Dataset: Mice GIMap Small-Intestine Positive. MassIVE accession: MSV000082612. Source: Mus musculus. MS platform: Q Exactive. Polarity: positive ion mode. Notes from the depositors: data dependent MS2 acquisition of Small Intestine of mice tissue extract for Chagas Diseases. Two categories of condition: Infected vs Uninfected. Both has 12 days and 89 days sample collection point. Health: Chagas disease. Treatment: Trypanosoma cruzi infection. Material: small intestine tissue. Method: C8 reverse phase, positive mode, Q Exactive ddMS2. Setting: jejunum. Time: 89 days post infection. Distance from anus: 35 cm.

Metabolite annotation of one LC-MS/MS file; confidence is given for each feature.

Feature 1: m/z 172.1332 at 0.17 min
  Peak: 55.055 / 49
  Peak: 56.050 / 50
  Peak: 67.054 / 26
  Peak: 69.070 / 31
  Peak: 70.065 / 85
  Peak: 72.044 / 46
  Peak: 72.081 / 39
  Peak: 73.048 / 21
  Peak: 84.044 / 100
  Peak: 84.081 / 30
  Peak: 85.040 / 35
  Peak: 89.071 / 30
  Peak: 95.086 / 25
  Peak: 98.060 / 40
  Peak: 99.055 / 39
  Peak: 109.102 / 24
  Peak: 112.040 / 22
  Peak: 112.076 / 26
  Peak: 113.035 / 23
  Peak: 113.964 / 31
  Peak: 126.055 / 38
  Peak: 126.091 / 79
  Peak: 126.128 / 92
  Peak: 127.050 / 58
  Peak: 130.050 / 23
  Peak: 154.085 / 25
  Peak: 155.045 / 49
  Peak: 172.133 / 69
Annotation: Ion formula C9H18NO2+; adduct and structure open. (p = 0.99).
Peak formulas, by exact mass: m/z 172.133 C9H18NO2+ (precursor); m/z 126.128 C8H16N+ loss of CH2O2; m/z 126.091 C7H12NO+ loss of C2H6O; m/z 112.076 C6H10NO+ loss of C3H8O; m/z 109.102 C8H13+ loss of CH5NO2; m/z 98.060 C5H8NO+ loss of C4H10O; m/z 95.086 C7H11+ loss of C2H7NO2; m/z 84.081 C5H10N+ loss of C4H8O2; m/z 84.044 C4H6NO+ loss of C5H12O; m/z 72.081 C4H10N+ loss of C5H8O2; m/z 72.044 C3H6NO+ loss of C6H12O; m/z 70.065 C4H8N+ loss of C5H10O2; m/z 69.070 C5H9+ loss of C4H9NO2; m/z 67.054 C5H7+ loss of C4H11NO2; m/z 56.050 C3H6N+ loss of C6H12O2; m/z 55.055 C4H7+ loss of C5H11NO2

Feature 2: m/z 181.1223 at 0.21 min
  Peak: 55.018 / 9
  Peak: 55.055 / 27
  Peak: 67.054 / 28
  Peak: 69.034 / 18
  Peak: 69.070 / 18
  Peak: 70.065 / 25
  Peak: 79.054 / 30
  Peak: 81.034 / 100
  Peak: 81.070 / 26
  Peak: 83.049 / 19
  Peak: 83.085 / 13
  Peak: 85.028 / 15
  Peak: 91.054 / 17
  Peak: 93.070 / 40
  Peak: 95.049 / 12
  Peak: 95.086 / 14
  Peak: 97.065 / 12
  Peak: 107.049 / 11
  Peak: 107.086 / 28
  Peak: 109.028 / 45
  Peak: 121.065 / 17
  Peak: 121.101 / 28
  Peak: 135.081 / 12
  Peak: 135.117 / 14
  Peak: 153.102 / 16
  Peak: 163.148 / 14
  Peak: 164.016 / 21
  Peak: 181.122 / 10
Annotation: Formula only (level 4): ion C11H17O2+; adduct uncertain.
Peak formulas, by exact mass: m/z 181.122 C11H17O2+ (precursor); m/z 135.117 C10H15+ loss of CH2O2; m/z 135.081 C9H11O+ loss of C2H6O; m/z 121.101 C9H13+ loss of C2H4O2; m/z 121.065 C8H9O+ loss of C3H8O; m/z 109.028 C6H5O2+ loss of C5H12; m/z 107.086 C8H11+ loss of C3H6O2; m/z 107.049 C7H7O+ loss of C4H10O; m/z 97.065 C6H9O+ loss of C5H8O; m/z 95.086 C7H11+ loss of C4H6O2; m/z 95.049 C6H7O+ loss of C5H10O; m/z 93.070 C7H9+ loss of C4H8O2; m/z 91.054 C7H7+ loss of C4H10O2; m/z 85.028 C4H5O2+ loss of C7H12; m/z 83.085 C6H11+ loss of C5H6O2; m/z 83.049 C5H7O+ loss of C6H10O; m/z 81.070 C6H9+ loss of C5H8O2; m/z 81.034 C5H5O+ loss of C6H12O; m/z 79.054 C6H7+ loss of C5H10O2; m/z 69.070 C5H9+ loss of C6H8O2; m/z 69.034 C4H5O+ loss of C7H12O; m/z 67.054 C5H7+ loss of C6H10O2; m/z 55.055 C4H7+ loss of C7H10O2; m/z 55.018 C3H3O+ loss of C8H14O

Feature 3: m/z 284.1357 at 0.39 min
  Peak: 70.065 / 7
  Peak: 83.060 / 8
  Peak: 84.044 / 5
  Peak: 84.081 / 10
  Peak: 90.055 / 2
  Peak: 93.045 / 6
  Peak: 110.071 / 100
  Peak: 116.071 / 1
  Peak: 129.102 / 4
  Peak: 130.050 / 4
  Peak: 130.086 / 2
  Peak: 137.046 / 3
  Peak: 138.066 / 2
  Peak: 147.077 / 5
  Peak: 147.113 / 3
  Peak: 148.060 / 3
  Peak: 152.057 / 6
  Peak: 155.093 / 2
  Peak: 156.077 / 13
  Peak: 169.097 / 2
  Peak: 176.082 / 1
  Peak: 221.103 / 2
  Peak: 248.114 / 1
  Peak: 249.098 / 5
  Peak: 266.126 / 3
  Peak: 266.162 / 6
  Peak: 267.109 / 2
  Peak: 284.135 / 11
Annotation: C11H18N5O4+; most likely C11H17N5O4 as [M+H]+. No structure assigned. (p = 0.98).
Chance of each structure for C11H17N5O4 [M+H]+: Histidylglutamine, NC(=O)CCC(NC(=O)C(N)Cc1c[nH]cn1)C(=O)O, p=0.11; glutaminylhistidine, NC(=O)CCC(N)C(=O)NC(Cc1cnc[nH]1)C(=O)O, p=0.05; other, p=0.84
Peak formulas, by exact mass: m/z 284.135 C11H18N5O4+ (precursor); m/z 249.098 C11H13N4O3+ loss of H2O + NH3; m/z 156.077 C6H10N3O2+ loss of C5H8N2O2; m/z 152.057 C5H6N5O+ loss of C6H12O3; m/z 147.077 C5H11N2O3+ loss of C6H7N3O; m/z 110.071 C5H8N3+ loss of C6H10N2O4; m/z 93.045 C5H5N2+ loss of C6H13N3O4; m/z 84.081 C5H10N+; m/z 84.044 C4H6NO+; m/z 83.060 C4H7N2+; m/z 70.065 C4H8N+

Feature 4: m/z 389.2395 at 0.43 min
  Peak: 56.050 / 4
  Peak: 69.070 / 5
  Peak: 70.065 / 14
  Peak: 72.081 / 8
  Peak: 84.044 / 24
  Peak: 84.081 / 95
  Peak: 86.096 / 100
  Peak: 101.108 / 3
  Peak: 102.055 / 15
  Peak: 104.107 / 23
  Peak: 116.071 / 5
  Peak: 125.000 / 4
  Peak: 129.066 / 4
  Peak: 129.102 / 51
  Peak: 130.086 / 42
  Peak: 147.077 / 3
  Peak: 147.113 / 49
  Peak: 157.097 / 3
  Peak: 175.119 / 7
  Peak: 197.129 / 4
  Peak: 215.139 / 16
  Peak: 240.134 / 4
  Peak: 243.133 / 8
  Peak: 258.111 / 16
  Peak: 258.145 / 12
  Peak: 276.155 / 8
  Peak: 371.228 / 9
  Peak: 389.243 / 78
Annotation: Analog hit: isoleucyl-lysine | CCC(C)C(N)C(=O)NC(CCCCN)C(=O)O | [M+H]+ | delta +129.0426 | +C5H7NO3. 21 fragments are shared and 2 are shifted. Likely C17H32N4O6, observed as [M+H]+. Treat the relationship as a lead only.
Peak formulas, by exact mass: m/z 389.243 C17H33N4O6+ (precursor); m/z 371.228 C17H31N4O5+ loss of H2O; m/z 276.155 C11H22N3O5+ loss of C6H11NO; m/z 258.145 C11H20N3O4+ loss of C6H13NO2; m/z 258.111 C12H18O6+•; m/z 243.133 C11H19N2O4+ loss of C6H14N2O2; m/z 215.139 C10H19N2O3+ loss of C7H14N2O3; m/z 197.129 C10H17N2O2+ loss of C7H16N2O4; m/z 175.119 C6H15N4O2+; m/z 147.113 C6H15N2O2+; m/z 130.086 C6H12NO2+; m/z 129.102 C6H13N2O+; m/z 129.066 C5H9N2O2+; m/z 102.055 C4H8NO2+; m/z 101.108 C5H13N2+; m/z 86.096 C5H12N+; m/z 84.081 C5H10N+; m/z 84.044 C4H6NO+; m/z 72.081 C4H10N+; m/z 70.065 C4H8N+; m/z 69.070 C5H9+; m/z 56.050 C3H6N+

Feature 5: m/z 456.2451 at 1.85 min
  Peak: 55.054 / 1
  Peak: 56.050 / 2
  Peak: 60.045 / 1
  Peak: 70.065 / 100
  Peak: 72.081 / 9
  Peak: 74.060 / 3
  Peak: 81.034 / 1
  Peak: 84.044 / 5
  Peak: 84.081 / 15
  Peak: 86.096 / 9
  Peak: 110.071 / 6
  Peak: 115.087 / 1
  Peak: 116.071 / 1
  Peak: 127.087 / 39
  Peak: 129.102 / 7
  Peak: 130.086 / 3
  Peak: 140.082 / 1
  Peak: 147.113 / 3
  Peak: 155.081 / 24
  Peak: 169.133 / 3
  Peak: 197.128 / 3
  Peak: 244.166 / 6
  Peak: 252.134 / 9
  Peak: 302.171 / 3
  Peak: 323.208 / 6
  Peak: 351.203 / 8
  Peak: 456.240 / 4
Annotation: C20H34N5O7+; most likely C20H33N5O7 as [M+H]+. No structure assigned. (p = 1.00).
Chance of each structure for C20H33N5O7 [M+H]+: CC(C)C(NC(=O)C1CCCN1C(=O)C1CCCN1C(=O)CN)C(=O)NC(CO)C(=O)O (in silico), p=0.22; other, p=0.78
Peak formulas, by exact mass: m/z 351.203 C17H27N4O4+ loss of C3H7NO3; m/z 252.134 C12H18N3O3+; m/z 244.166 C11H22N3O3+; m/z 155.081 C7H11N2O2+; m/z 129.102 C6H13N2O+; m/z 127.087 C6H11N2O+; m/z 110.071 C5H8N3+; m/z 86.096 C5H12N+; m/z 84.081 C5H10N+; m/z 84.044 C4H6NO+; m/z 72.081 C4H10N+; m/z 70.065 C4H8N+

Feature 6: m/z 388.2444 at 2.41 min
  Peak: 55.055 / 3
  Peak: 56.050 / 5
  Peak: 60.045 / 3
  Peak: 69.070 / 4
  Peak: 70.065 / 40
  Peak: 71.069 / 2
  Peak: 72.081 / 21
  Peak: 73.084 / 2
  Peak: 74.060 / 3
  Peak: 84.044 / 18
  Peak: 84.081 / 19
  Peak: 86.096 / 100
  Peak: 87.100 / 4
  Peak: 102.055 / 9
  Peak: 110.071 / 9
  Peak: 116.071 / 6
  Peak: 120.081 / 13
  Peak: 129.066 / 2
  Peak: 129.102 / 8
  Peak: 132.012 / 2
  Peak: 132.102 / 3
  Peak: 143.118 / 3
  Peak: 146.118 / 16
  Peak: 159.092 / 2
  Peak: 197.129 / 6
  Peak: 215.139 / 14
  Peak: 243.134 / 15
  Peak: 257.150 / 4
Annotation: C18H34N3O6+; most likely C18H33N3O6 as [M+H]+. No structure assigned. Likely class: Polypeptides. (p = 0.95).
Peak formulas, by exact mass: m/z 257.150 C12H21N2O4+ loss of C6H13NO2; m/z 243.134 C11H19N2O4+ loss of C7H15NO2; m/z 215.139 C10H19N2O3+ loss of C8H15NO3; m/z 197.129 C10H17N2O2+ loss of C8H17NO4; m/z 146.118 C7H16NO2+; m/z 129.102 C6H13N2O+; m/z 120.081 C8H10N+; m/z 116.071 C5H10NO2+; m/z 110.071 C5H8N3+; m/z 102.055 C4H8NO2+; m/z 86.096 C5H12N+; m/z 84.081 C5H10N+; m/z 84.044 C4H6NO+; m/z 72.081 C4H10N+; m/z 70.065 C4H8N+; m/z 56.050 C3H6N+

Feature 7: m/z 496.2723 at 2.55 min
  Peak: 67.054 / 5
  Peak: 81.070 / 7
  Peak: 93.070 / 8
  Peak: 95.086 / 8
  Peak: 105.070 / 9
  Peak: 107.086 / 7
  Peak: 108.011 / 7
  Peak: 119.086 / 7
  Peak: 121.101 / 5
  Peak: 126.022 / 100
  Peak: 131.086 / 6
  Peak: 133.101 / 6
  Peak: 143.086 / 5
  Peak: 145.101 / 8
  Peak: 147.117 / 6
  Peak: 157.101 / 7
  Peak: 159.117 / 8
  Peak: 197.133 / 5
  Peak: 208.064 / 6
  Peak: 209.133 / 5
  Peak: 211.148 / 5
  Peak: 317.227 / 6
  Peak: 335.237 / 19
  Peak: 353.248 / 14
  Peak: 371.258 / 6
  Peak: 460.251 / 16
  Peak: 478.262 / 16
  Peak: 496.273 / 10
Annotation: Ion formula C26H42NO6S+; adduct and structure open. (p = 1.00).
Peak formulas, by exact mass: m/z 496.273 C26H42NO6S+ (precursor); m/z 478.262 C26H40NO5S+ loss of H2O; m/z 460.251 C26H38NO4S+ loss of 2 H2O; m/z 371.258 C24H35O3+ loss of C2H7NO3S; m/z 353.248 C24H33O2+ loss of C2H9NO4S; m/z 335.237 C24H31O+ loss of C2H11NO5S; m/z 317.227 C24H29+ loss of C2H13NO6S; m/z 211.148 C16H19+; m/z 209.133 C16H17+; m/z 208.064 C7H14NO4S+; m/z 197.133 C15H17+; m/z 159.117 C12H15+; m/z 157.101 C12H13+; m/z 147.117 C11H15+; m/z 145.101 C11H13+; m/z 143.086 C11H11+; m/z 133.101 C10H13+; m/z 131.086 C10H11+; m/z 126.022 C2H8NO3S+; m/z 121.101 C9H13+; m/z 119.086 C9H11+; m/z 108.011 C2H6NO2S+; m/z 107.086 C8H11+; m/z 105.070 C8H9+; m/z 95.086 C7H11+; m/z 93.070 C7H9+; m/z 81.070 C6H9+; m/z 67.054 C5H7+

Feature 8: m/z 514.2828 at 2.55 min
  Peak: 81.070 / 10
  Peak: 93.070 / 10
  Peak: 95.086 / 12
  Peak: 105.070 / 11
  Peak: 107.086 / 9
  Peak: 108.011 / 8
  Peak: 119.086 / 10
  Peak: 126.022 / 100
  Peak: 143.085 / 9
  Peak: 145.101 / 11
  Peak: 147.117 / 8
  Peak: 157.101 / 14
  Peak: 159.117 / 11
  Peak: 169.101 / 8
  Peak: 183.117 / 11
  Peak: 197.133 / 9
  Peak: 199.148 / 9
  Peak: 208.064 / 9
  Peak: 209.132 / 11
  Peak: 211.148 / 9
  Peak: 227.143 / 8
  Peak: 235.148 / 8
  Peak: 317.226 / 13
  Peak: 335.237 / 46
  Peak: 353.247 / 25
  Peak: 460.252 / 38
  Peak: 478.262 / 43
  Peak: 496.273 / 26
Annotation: C26H44NO7S+; most likely C26H43NO7S as [M+H]+. No structure assigned. Likely class: Steroids and steroid derivatives. (p = 0.94).
Chance of each structure for C26H43NO7S [M+H]+: 7-oxo-taurodeoxycholate, CC(CCC(=O)NCCS(=O)(=O)O)C1CCC2C3C(=O)CC4CC(O)CCC4(C)C3CC(O)C12C, p=0.07; CC(CCC(=O)NCCS(=O)(=O)O)C1CCC2C3C(=O)C(O)C4CC(O)CCC4(C)C3CCC12C (in silico), p=0.06; other, p=0.87
Peak formulas, by exact mass: m/z 496.273 C26H42NO6S+ loss of H2O; m/z 478.262 C26H40NO5S+ loss of 2 H2O; m/z 460.252 C26H38NO4S+ loss of 3 H2O; m/z 353.247 C24H33O2+ loss of C2H11NO5S; m/z 335.237 C24H31O+ loss of C2H13NO6S; m/z 317.226 C24H29+ loss of C2H15NO7S; m/z 235.148 C18H19+; m/z 227.143 C16H19O+; m/z 211.148 C16H19+; m/z 209.132 C16H17+; m/z 208.064 C7H14NO4S+; m/z 199.148 C15H19+; m/z 197.133 C15H17+; m/z 183.117 C14H15+; m/z 169.101 C13H13+; m/z 159.117 C12H15+; m/z 157.101 C12H13+; m/z 147.117 C11H15+; m/z 145.101 C11H13+; m/z 143.085 C11H11+; m/z 126.022 C2H8NO3S+; m/z 119.086 C9H11+; m/z 108.011 C2H6NO2S+; m/z 107.086 C8H11+; m/z 105.070 C8H9+; m/z 95.086 C7H11+; m/z 93.070 C7H9+; m/z 81.070 C6H9+

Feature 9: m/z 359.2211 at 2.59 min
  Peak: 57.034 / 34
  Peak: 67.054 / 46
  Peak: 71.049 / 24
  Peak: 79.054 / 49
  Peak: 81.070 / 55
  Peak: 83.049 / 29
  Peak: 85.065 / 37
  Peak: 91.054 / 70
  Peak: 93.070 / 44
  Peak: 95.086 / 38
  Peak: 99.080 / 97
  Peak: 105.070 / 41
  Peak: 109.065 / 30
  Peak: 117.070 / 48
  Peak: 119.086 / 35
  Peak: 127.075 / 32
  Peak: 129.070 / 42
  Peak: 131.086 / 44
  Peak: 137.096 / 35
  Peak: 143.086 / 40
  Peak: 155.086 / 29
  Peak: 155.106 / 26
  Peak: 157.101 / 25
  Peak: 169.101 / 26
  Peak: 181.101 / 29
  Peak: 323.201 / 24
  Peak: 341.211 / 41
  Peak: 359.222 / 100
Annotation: Ion formula C22H31O4+; adduct and structure open. (p = 1.00).
Peak formulas, by exact mass: m/z 359.222 C22H31O4+ (precursor); m/z 341.211 C22H29O3+ loss of H2O; m/z 323.201 C22H27O2+ loss of 2 H2O; m/z 181.101 C14H13+ loss of C8H18O4; m/z 169.101 C13H13+ loss of C9H18O4; m/z 157.101 C12H13+; m/z 155.106 C9H15O2+; m/z 155.086 C12H11+; m/z 143.086 C11H11+; m/z 137.096 C9H13O+; m/z 131.086 C10H11+; m/z 129.070 C10H9+; m/z 127.075 C7H11O2+; m/z 119.086 C9H11+; m/z 117.070 C9H9+; m/z 109.065 C7H9O+; m/z 105.070 C8H9+; m/z 99.080 C6H11O+; m/z 95.086 C7H11+; m/z 93.070 C7H9+; m/z 91.054 C7H7+; m/z 85.065 C5H9O+; m/z 83.049 C5H7O+; m/z 81.070 C6H9+; m/z 79.054 C6H7+; m/z 71.049 C4H7O+; m/z 67.054 C5H7+; m/z 57.034 C3H5O+

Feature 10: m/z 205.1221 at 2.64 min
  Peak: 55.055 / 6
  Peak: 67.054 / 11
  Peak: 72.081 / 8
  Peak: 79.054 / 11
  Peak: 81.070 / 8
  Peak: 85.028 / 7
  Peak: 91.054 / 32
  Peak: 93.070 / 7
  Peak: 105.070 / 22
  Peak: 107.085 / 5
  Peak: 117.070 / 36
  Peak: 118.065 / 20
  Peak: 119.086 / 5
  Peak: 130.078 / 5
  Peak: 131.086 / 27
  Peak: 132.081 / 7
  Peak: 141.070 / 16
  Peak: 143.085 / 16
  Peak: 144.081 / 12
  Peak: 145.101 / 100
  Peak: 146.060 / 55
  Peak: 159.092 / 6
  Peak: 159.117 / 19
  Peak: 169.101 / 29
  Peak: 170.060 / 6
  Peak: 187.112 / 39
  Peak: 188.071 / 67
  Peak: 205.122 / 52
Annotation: Ion formula C13H17O2+; adduct and structure open. (p = 0.99).
Peak formulas, by exact mass: m/z 205.122 C13H17O2+ (precursor); m/z 187.112 C13H15O+ loss of H2O; m/z 169.101 C13H13+ loss of 2 H2O; m/z 159.117 C12H15+ loss of CH2O2; m/z 145.101 C11H13+ loss of C2H4O2; m/z 143.085 C11H11+ loss of C2H6O2; m/z 141.070 C11H9+ loss of C2H8O2; m/z 131.086 C10H11+ loss of C3H6O2; m/z 119.086 C9H11+ loss of C4H6O2; m/z 117.070 C9H9+ loss of C4H8O2; m/z 107.085 C8H11+ loss of C5H6O2; m/z 105.070 C8H9+ loss of C5H8O2; m/z 93.070 C7H9+ loss of C6H8O2; m/z 91.054 C7H7+ loss of C6H10O2; m/z 85.028 C4H5O2+ loss of C9H12; m/z 81.070 C6H9+ loss of C7H8O2; m/z 79.054 C6H7+ loss of C7H10O2; m/z 67.054 C5H7+ loss of C8H10O2; m/z 55.055 C4H7+ loss of C9H10O2

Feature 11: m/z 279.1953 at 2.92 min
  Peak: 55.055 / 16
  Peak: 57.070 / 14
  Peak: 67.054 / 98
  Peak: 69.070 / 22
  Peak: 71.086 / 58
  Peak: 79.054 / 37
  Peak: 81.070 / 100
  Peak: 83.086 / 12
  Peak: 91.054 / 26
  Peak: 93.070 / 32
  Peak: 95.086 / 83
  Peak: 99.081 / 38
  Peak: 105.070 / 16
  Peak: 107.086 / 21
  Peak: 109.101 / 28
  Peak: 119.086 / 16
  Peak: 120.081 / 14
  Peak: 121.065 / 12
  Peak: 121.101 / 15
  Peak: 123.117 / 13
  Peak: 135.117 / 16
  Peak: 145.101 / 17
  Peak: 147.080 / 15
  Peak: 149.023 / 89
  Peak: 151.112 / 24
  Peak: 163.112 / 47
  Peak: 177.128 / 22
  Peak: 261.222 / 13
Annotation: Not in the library, but it fragments like FA 18:3;O offset by -16.0313 = -CH4. (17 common, 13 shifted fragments) That gives C17H26O3 ([M+H]+). The formula is firmer than the structure.
Peak formulas, by exact mass: m/z 163.112 C11H15O+ loss of C6H12O2; m/z 151.112 C10H15O+ loss of C7H12O2; m/z 147.080 C10H11O+ loss of C7H16O2; m/z 145.101 C11H13+ loss of C6H14O3; m/z 135.117 C10H15+ loss of C7H12O3; m/z 123.117 C9H15+ loss of C8H12O3; m/z 121.101 C9H13+ loss of C8H14O3; m/z 121.065 C8H9O+ loss of C9H18O2; m/z 119.086 C9H11+ loss of C8H16O3; m/z 109.101 C8H13+ loss of C9H14O3; m/z 107.086 C8H11+ loss of C9H16O3; m/z 105.070 C8H9+ loss of C9H18O3; m/z 99.081 C6H11O+ loss of C11H16O2; m/z 95.086 C7H11+ loss of C10H16O3; m/z 93.070 C7H9+ loss of C10H18O3; m/z 91.054 C7H7+ loss of C10H20O3; m/z 83.086 C6H11+ loss of C11H16O3; m/z 81.070 C6H9+ loss of C11H18O3; m/z 79.054 C6H7+; m/z 71.086 C5H11+; m/z 69.070 C5H9+; m/z 67.054 C5H7+; m/z 57.070 C4H9+; m/z 55.055 C4H7+

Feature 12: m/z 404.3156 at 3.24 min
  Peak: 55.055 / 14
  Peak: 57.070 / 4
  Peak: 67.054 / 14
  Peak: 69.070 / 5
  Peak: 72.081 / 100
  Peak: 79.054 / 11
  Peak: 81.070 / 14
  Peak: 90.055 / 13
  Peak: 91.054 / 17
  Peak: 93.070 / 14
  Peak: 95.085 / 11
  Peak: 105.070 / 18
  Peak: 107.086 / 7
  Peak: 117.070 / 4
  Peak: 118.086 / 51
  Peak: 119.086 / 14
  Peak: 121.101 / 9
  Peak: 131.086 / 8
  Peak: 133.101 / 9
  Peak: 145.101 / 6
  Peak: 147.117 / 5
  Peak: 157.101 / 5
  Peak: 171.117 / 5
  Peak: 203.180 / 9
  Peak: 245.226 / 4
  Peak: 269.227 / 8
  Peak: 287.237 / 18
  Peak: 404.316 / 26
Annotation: C25H42NO3+; most likely C25H41NO3 as [M+H]+. No structure assigned. Likely class: Carboxylic acids and derivatives. (p = 0.94).
Peak formulas, by exact mass: m/z 404.316 C25H42NO3+ (precursor); m/z 287.237 C20H31O+ loss of C5H11NO2; m/z 269.227 C20H29+ loss of C5H13NO3; m/z 245.226 C18H29+ loss of C7H13NO3; m/z 203.180 C15H23+; m/z 171.117 C13H15+; m/z 157.101 C12H13+; m/z 147.117 C11H15+; m/z 145.101 C11H13+; m/z 133.101 C10H13+; m/z 131.086 C10H11+; m/z 121.101 C9H13+; m/z 119.086 C9H11+; m/z 118.086 C5H12NO2+; m/z 117.070 C9H9+; m/z 107.086 C8H11+; m/z 105.070 C8H9+; m/z 95.085 C7H11+; m/z 93.070 C7H9+; m/z 91.054 C7H7+; m/z 90.055 C3H8NO2+; m/z 81.070 C6H9+; m/z 79.054 C6H7+; m/z 72.081 C4H10N+; m/z 69.070 C5H9+; m/z 67.054 C5H7+; m/z 57.070 C4H9+; m/z 55.055 C4H7+

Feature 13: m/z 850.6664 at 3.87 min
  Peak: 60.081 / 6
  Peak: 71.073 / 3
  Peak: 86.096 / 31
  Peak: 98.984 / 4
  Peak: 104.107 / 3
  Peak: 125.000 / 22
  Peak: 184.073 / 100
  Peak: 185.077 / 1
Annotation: [M+H]+ of PC O-42:5, C50H92NO7P (rule-based lipid annotation).
Peak formulas, by exact mass: m/z 184.073 C5H15NO4P+; m/z 125.000 C2H6O4P+; m/z 86.096 C5H12N+; m/z 60.081 C3H10N+

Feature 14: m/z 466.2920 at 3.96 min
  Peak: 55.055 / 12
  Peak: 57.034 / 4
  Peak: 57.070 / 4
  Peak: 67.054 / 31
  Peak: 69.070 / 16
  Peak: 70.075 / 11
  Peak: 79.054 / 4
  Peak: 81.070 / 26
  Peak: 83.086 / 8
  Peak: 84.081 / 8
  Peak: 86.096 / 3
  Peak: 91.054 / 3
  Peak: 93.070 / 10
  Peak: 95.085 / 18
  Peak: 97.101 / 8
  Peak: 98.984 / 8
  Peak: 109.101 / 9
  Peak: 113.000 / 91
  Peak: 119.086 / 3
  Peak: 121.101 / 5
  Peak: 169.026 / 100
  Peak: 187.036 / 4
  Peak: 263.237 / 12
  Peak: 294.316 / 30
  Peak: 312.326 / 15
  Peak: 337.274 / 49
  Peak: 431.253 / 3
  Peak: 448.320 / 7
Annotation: Ion formula C22H45NO7P+; adduct and structure open. (p = 1.00).
Peak formulas, by exact mass: m/z 337.274 C21H37O3+ loss of CH8NO4P; m/z 312.326 C20H42NO+ loss of C2H3O6P; m/z 294.316 C20H40N+ loss of C2H5O7P; m/z 263.237 C18H31O+; m/z 169.026 C4H10O5P+; m/z 121.101 C9H13+; m/z 113.000 CH6O4P+; m/z 109.101 C8H13+; m/z 98.984 H4O4P+; m/z 97.101 C7H13+; m/z 95.085 C7H11+; m/z 93.070 C7H9+; m/z 83.086 C6H11+; m/z 81.070 C6H9+; m/z 79.054 C6H7+; m/z 69.070 C5H9+; m/z 67.054 C5H7+; m/z 57.070 C4H9+; m/z 57.034 C3H5O+; m/z 55.055 C4H7+

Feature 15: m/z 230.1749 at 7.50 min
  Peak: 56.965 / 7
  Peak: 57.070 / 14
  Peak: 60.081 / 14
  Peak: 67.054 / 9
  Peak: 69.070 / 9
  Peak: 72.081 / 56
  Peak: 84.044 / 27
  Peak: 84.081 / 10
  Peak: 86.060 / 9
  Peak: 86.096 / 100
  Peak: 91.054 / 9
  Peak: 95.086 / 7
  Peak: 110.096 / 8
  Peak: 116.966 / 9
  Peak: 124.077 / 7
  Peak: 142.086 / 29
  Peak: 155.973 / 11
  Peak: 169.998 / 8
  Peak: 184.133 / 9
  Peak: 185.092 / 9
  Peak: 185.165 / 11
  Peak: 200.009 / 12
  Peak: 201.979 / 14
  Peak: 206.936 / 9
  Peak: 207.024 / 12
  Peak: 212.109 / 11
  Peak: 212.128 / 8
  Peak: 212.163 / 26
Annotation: Ion formula C12H24NO3+; adduct and structure open. Likely class: Carboxylic acids and derivatives. (p = 1.00).
Peak formulas, by exact mass: m/z 184.133 C10H18NO2+ loss of C2H6O; m/z 142.086 C7H12NO2+ loss of C5H12O; m/z 124.077 C7H10NO+ loss of C5H14O2; m/z 110.096 C7H12N+ loss of C5H12O3; m/z 95.086 C7H11+ loss of C5H13NO3; m/z 91.054 C7H7+ loss of C5H17NO3; m/z 86.096 C5H12N+ loss of C7H12O3; m/z 86.060 C4H8NO+ loss of C8H16O2; m/z 84.081 C5H10N+ loss of C7H14O3; m/z 84.044 C4H6NO+ loss of C8H18O2; m/z 72.081 C4H10N+ loss of C8H14O3; m/z 69.070 C5H9+ loss of C7H15NO3; m/z 67.054 C5H7+ loss of C7H17NO3; m/z 60.081 C3H10N+ loss of C9H14O3; m/z 57.070 C4H9+ loss of C8H15NO3
